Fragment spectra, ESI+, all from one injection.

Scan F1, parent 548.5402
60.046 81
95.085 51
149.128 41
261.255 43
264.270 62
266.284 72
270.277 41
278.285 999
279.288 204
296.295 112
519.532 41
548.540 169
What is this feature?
Ion C36H70NO2+, likely [M+H-H2O]+ of C36H71NO3; structure open. Likely class: Sphingolipids. Elutes at 12.7 min.
Assigned peaks: 95.085 C7H11+ | 264.270 C18H34N+ | 266.284 C18H36N+ | 278.285 C19H36N+ | 296.295 C19H38NO+ | 548.540 C36H70NO2+ (precursor)

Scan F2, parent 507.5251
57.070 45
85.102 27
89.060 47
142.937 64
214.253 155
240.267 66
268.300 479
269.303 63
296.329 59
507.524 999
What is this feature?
Ion C33H67N2O+, likely [M+H]+ of C33H66N2O; structure open. Elutes at 13.7 min.
Candidates for C33H66N2O [M+H]+, with the chance of each: CCCCCCCCC=CCCCCCCCCNC(=O)NCCCCCCCCCCCCCC (in silico), p=20% | something else, p=80%
Assigned peaks: 57.070 C4H9+ | 214.253 C14H32N+ | 240.267 C16H34N+ | 268.300 C18H38N+ | 296.329 C20H42N+ | 507.524 C33H67N2O+ (precursor)

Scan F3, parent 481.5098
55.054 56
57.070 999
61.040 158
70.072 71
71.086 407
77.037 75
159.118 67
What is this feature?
Composition C31H65N2O+; not identified further. Elutes at 13.1 min.
Assigned peaks: 55.054 C4H7+ | 57.070 C4H9+ | 71.086 C5H11+

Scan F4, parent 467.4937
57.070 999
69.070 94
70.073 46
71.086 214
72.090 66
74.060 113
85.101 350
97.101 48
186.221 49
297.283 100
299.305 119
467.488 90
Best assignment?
Composition C30H63N2O+; not identified further. Elutes at 12.4 min.
Assigned peaks: 57.070 C4H9+ | 69.070 C5H9+ | 71.086 C5H11+ | 74.060 C3H8NO+ | 85.101 C6H13+ | 97.101 C7H13+ | 186.221 C12H28N+ | 299.305 C18H39N2O+ | 467.488 C30H63N2O+ (precursor)

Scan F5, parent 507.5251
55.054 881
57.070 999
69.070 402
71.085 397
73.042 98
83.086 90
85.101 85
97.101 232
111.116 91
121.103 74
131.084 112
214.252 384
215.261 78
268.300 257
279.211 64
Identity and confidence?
Ion C33H67N2O+, likely [M+H]+ of C33H66N2O; structure open. Elutes at 13.7 min.
Candidates for C33H66N2O [M+H]+, with the chance of each: CCCCCCCCC=CCCCCCCCCNC(=O)NCCCCCCCCCCCCCC (in silico), p=21% | something else, p=79%
Assigned peaks: 55.054 C4H7+ | 57.070 C4H9+ | 69.070 C5H9+ | 71.085 C5H11+ | 85.101 C6H13+ | 97.101 C7H13+ | 111.116 C8H15+ | 214.252 C14H32N+ | 268.300 C18H38N+

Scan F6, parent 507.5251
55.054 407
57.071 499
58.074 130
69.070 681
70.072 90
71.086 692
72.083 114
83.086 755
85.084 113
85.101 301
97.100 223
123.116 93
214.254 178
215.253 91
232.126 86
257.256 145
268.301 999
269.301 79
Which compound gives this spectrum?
Ion C33H67N2O+, likely [M+H]+ of C33H66N2O; structure open. Elutes at 13.6 min.
Candidates for C33H66N2O [M+H]+, with the chance of each: CCCCCCCCC=CCCCCCCCCNC(=O)NCCCCCCCCCCCCCC (in silico), p=21% | something else, p=79%
Assigned peaks: 55.054 C4H7+ | 69.070 C5H9+ | 71.086 C5H11+ | 83.086 C6H11+ | 85.101 C6H13+ | 97.100 C7H13+ | 123.116 C9H15+ | 214.254 C14H32N+ | 268.301 C18H38N+

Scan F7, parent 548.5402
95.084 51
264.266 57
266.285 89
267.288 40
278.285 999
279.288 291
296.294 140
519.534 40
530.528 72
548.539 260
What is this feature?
Composition C36H70NO2+; not identified further. Likely class: Sphingolipids. Elutes at 12.7 min.
Assigned peaks: 266.285 C18H36N+ | 278.285 C19H36N+ | 296.294 C19H38NO+ | 530.528 C36H68NO+ | 548.539 C36H70NO2+ (precursor)

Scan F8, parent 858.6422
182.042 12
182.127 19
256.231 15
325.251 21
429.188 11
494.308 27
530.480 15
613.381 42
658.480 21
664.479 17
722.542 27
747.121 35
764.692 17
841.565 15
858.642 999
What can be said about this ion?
No confident match or formula. Elutes at 12.4 min.

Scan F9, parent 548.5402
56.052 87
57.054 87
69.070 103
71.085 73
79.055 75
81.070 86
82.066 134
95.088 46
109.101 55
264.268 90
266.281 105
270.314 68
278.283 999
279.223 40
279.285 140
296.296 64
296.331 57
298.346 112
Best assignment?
Composition C36H70NO2+; not identified further. Likely class: Sphingolipids. Elutes at 12.7 min.
Assigned peaks: 69.070 C5H9+ | 71.085 C5H11+ | 79.055 C6H7+ | 81.070 C6H9+ | 82.066 C5H8N+ | 109.101 C8H13+ | 264.268 C18H34N+ | 270.314 C18H40N+ | 278.283 C19H36N+ | 296.296 C19H38NO+ | 296.331 C20H42N+ | 298.346 C20H44N+

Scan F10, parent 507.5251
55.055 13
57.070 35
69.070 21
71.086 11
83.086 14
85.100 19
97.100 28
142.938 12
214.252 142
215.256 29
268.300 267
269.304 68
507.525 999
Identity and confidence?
Composition C33H67N2O+; not identified further. Elutes at 13.6 min.
Assigned peaks: 55.055 C4H7+ | 57.070 C4H9+ | 69.070 C5H9+ | 71.086 C5H11+ | 83.086 C6H11+ | 85.100 C6H13+ | 97.100 C7H13+ | 214.252 C14H32N+ | 268.300 C18H38N+ | 507.525 C33H67N2O+ (precursor)

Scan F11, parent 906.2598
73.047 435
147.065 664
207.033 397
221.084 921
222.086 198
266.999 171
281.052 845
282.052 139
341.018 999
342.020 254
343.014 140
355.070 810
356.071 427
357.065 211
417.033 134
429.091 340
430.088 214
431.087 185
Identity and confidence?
Unassigned. Elutes at 13.5 min.

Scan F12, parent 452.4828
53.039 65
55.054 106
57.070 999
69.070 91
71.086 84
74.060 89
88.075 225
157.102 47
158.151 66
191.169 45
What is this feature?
Composition C30H62NO+; not identified further. Likely class: Fatty Acyls. Elutes at 13.0 min.
Assigned peaks: 53.039 C4H5+ | 55.054 C4H7+ | 57.070 C4H9+ | 69.070 C5H9+ | 71.086 C5H11+ | 74.060 C3H8NO+ | 88.075 C4H10NO+

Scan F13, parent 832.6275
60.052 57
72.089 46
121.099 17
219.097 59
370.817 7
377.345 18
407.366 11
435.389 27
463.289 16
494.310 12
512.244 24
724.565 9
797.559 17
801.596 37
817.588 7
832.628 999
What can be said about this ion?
Unknown. Elutes at 12.5 min.

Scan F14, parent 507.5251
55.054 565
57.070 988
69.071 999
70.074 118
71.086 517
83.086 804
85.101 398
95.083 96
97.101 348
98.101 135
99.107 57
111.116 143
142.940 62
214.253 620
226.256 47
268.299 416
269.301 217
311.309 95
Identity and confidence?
Ion C33H67N2O+, likely [M+H]+ of C33H66N2O; structure open. Elutes at 13.3 min.
Candidates for C33H66N2O [M+H]+, with the chance of each: CCCCCCCCC=CCCCCCCCCNC(=O)NCCCCCCCCCCCCCC (in silico), p=21% | something else, p=79%
Assigned peaks: 55.054 C4H7+ | 57.070 C4H9+ | 69.071 C5H9+ | 71.086 C5H11+ | 83.086 C6H11+ | 85.101 C6H13+ | 97.101 C7H13+ | 111.116 C8H15+ | 214.253 C14H32N+ | 268.299 C18H38N+

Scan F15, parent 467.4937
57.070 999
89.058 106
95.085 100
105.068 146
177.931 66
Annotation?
Composition C30H63N2O+; not identified further. Elutes at 12.5 min.
Assigned peaks: 57.070 C4H9+ | 95.085 C7H11+

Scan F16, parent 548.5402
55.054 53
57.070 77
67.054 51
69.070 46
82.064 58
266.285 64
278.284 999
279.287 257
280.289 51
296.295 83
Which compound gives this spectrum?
Ion C36H70NO2+, likely [M+H-H2O]+ of C36H71NO3; structure open. Likely class: Sphingolipids. Elutes at 12.7 min.
Assigned peaks: 55.054 C4H7+ | 57.070 C4H9+ | 67.054 C5H7+ | 69.070 C5H9+ | 82.064 C5H8N+ | 266.285 C18H36N+ | 278.284 C19H36N+ | 296.295 C19H38NO+

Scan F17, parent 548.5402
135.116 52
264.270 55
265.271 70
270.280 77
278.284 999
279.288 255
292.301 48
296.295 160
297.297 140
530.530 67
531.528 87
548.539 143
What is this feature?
Ion C36H70NO2+, likely [M+H-H2O]+ of C36H71NO3; structure open. Likely class: Sphingolipids. Elutes at 12.6 min.
Assigned peaks: 135.116 C10H15+ | 270.280 C17H36NO+ | 278.284 C19H36N+ | 296.295 C19H38NO+ | 530.530 C36H68NO+ | 548.539 C36H70NO2+ (precursor)

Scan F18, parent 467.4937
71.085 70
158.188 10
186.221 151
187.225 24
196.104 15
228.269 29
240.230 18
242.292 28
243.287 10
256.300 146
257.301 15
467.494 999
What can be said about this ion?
Composition C30H63N2O+; not identified further. Elutes at 12.4 min.
Assigned peaks: 71.085 C5H11+ | 186.221 C12H28N+ | 228.269 C15H34N+ | 256.300 C17H38N+ | 467.494 C30H63N2O+ (precursor)

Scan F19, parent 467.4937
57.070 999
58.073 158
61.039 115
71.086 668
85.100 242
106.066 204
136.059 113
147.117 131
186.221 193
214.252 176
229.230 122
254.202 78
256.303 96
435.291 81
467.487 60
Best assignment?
Composition C30H63N2O+; not identified further. Elutes at 12.4 min.
Assigned peaks: 57.070 C4H9+ | 71.086 C5H11+ | 85.100 C6H13+ | 147.117 C11H15+ | 186.221 C12H28N+ | 214.252 C14H32N+

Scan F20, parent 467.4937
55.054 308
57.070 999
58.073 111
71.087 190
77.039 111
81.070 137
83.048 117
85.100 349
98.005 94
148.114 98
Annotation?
Composition C30H63N2O+; not identified further. Elutes at 12.5 min.
Assigned peaks: 55.054 C4H7+ | 57.070 C4H9+ | 77.039 C6H5+ | 81.070 C6H9+ | 83.048 C5H7O+ | 85.100 C6H13+

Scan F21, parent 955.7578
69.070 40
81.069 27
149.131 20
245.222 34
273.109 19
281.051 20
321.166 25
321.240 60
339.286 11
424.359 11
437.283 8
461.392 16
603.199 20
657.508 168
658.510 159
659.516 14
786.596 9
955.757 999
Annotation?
Ion C57H104NaO9+, likely [M+Na]+ of C57H104O9; structure open. Likely class: Glycerolipids. Elutes at 12.6 min.
Assigned peaks: 69.070 C5H9+ | 149.131 C11H17+ | 273.109 C14H18NaO4+ | 321.166 C16H26NaO5+ | 339.286 C19H40NaO3+ | 437.283 C32H37O+ | 658.510 C39H71NaO6+• | 955.757 C57H104NaO9+ (precursor)

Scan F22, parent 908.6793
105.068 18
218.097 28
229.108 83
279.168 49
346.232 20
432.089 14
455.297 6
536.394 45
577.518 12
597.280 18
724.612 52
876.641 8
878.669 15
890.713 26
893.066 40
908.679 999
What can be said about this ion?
Unassigned. Elutes at 12.3 min.

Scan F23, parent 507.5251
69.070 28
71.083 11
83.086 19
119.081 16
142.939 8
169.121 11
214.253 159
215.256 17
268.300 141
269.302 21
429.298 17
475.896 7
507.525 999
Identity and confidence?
Ion C33H67N2O+, likely [M+H]+ of C33H66N2O; structure open. Elutes at 13.4 min.
Candidates for C33H66N2O [M+H]+, with the chance of each: CCCCCCCCC=CCCCCCCCCNC(=O)NCCCCCCCCCCCCCC (in silico), p=20% | something else, p=80%
Assigned peaks: 69.070 C5H9+ | 83.086 C6H11+ | 214.253 C14H32N+ | 268.300 C18H38N+ | 507.525 C33H67N2O+ (precursor)

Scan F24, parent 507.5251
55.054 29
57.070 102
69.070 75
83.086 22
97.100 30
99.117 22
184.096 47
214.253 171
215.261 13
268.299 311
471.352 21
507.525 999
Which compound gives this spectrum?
Ion C33H67N2O+, likely [M+H]+ of C33H66N2O; structure open. Elutes at 13.7 min.
Candidates for C33H66N2O [M+H]+, with the chance of each: CCCCCCCCC=CCCCCCCCCNC(=O)NCCCCCCCCCCCCCC (in silico), p=20% | something else, p=80%
Assigned peaks: 55.054 C4H7+ | 57.070 C4H9+ | 69.070 C5H9+ | 83.086 C6H11+ | 99.117 C7H15+ | 214.253 C14H32N+ | 268.299 C18H38N+ | 507.525 C33H67N2O+ (precursor)

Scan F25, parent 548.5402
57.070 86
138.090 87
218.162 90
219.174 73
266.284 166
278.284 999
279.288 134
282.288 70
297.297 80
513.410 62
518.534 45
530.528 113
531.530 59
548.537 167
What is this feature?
Ion C36H70NO2+, likely [M+H-H2O]+ of C36H71NO3; structure open. Likely class: Sphingolipids. Elutes at 12.7 min.
Assigned peaks: 57.070 C4H9+ | 138.090 C8H12NO+ | 219.174 C15H23O+ | 266.284 C18H36N+ | 278.284 C19H36N+ | 530.528 C36H68NO+ | 548.537 C36H70NO2+ (precursor)

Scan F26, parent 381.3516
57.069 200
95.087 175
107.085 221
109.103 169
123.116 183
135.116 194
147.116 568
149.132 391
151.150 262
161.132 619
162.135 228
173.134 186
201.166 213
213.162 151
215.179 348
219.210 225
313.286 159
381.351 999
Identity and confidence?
Composition C28H45+; not identified further. Elutes at 12.8 min.
Assigned peaks: 57.069 C4H9+ | 107.085 C8H11+ | 123.116 C9H15+ | 135.116 C10H15+ | 147.116 C11H15+ | 149.132 C11H17+ | 161.132 C12H17+ | 215.179 C16H23+ | 219.210 C16H27+ | 381.351 C28H45+ (precursor)

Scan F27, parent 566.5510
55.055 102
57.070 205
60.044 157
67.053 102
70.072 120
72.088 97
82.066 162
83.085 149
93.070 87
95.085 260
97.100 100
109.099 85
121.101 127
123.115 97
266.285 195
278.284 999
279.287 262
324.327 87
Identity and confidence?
Ion C36H72NO3+, likely [M+H]+ of C36H71NO3; structure open. Likely class: Sphingolipids. Elutes at 12.6 min.
Assigned peaks: 55.055 C4H7+ | 57.070 C4H9+ | 60.044 C2H6NO+ | 82.066 C5H8N+ | 83.085 C6H11+ | 93.070 C7H9+ | 95.085 C7H11+ | 97.100 C7H13+ | 121.101 C9H13+ | 266.285 C18H36N+ | 278.284 C19H36N+ | 324.327 C21H42NO+

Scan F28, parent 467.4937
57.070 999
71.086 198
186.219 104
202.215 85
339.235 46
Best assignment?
Composition C30H63N2O+; not identified further. Elutes at 12.5 min.
Assigned peaks: 57.070 C4H9+ | 71.086 C5H11+ | 202.215 C12H28NO+

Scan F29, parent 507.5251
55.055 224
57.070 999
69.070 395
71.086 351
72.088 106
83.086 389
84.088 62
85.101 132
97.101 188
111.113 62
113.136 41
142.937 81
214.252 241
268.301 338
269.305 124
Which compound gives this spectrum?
Ion C33H67N2O+, likely [M+H]+ of C33H66N2O; structure open. Elutes at 13.3 min.
Candidates for C33H66N2O [M+H]+, with the chance of each: CCCCCCCCC=CCCCCCCCCNC(=O)NCCCCCCCCCCCCCC (in silico), p=21% | something else, p=79%
Assigned peaks: 55.055 C4H7+ | 57.070 C4H9+ | 69.070 C5H9+ | 71.086 C5H11+ | 83.086 C6H11+ | 85.101 C6H13+ | 97.101 C7H13+ | 214.252 C14H32N+ | 268.301 C18H38N+

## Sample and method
Sample origin: Tunicata
Mass spectrometer: 6545 Q-TOF LC/MS
Preparation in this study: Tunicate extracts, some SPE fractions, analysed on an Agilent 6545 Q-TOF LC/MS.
Material: tunicate
Method: Agilent 6545 Q-TOF LC/MS
Data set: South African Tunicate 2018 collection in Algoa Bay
